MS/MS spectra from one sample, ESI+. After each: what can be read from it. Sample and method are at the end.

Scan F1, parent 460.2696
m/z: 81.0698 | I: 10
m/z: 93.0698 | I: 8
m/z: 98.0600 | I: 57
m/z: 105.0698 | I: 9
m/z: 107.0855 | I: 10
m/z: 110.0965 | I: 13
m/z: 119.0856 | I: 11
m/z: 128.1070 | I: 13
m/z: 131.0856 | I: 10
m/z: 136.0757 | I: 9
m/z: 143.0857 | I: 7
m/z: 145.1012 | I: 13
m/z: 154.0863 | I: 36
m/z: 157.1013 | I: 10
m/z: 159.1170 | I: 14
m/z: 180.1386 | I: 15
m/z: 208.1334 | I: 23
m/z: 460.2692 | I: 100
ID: Composition C26H38NO6+; not identified further. Confidence 1.00. tR 503 s.
Peaks:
m/z 81.0698 C6H9+
m/z 93.0698 C7H9+
m/z 98.0600 C5H8NO+
m/z 105.0698 C8H9+
m/z 107.0855 C8H11+
m/z 110.0965 C7H12N+
m/z 119.0856 C9H11+
m/z 128.1070 C7H14NO+
m/z 131.0856 C10H11+
m/z 136.0757 C8H10NO+
m/z 143.0857 C11H11+
m/z 145.1012 C11H13+
m/z 154.0863 C8H12NO2+
m/z 157.1013 C12H13+
m/z 159.1170 C12H15+
m/z 180.1386 C11H18NO+
m/z 208.1334 C12H18NO2+
m/z 460.2692 C26H38NO6+ (precursor)

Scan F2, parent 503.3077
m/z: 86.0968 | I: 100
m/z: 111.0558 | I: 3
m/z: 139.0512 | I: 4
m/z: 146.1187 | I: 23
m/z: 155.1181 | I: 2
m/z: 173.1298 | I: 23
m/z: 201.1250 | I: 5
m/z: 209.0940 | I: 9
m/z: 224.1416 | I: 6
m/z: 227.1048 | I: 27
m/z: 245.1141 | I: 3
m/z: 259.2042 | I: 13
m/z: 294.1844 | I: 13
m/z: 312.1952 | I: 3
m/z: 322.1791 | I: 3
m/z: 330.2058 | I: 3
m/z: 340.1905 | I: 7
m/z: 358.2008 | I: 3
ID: Unassigned. tR 407 s.

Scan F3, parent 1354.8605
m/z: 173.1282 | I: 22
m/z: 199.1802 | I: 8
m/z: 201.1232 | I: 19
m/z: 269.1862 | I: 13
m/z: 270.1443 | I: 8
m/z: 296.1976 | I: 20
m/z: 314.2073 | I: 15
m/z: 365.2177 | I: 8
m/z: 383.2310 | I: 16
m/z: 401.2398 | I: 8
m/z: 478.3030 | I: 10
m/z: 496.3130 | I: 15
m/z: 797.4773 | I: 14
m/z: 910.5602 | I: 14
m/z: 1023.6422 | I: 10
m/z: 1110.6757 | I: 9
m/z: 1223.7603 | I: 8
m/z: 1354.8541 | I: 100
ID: Unknown. tR 520 s.

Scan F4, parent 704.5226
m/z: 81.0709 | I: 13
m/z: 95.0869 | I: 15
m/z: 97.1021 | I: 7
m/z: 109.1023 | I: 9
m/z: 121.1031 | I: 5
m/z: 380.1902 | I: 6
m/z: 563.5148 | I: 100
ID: Composition C38H75NO8P+; not identified further. Confidence 0.91. tR 392 s.
Peaks:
m/z 97.1021 C7H13+
m/z 563.5148 C33H72O4P+

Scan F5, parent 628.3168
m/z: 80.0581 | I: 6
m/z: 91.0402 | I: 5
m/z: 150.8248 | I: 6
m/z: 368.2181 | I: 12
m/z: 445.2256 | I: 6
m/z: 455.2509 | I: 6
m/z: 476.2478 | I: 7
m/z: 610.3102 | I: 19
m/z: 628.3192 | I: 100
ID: No confident match or formula. tR 317 s.

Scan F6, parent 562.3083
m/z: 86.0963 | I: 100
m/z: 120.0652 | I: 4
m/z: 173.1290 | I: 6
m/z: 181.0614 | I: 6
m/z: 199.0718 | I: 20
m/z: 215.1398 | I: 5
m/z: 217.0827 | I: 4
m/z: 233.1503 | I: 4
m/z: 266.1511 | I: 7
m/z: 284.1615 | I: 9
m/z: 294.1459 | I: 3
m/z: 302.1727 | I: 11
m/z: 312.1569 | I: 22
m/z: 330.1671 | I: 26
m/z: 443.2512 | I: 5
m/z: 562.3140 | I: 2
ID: No annotation. tR 314 s.

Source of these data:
Sample origin: Burkholderia
Mass spectrometer: Orbitrap ID-X
Extract: methanol pellet extraction
Method: Orbitrap ID-X LC-MS/MS
Project: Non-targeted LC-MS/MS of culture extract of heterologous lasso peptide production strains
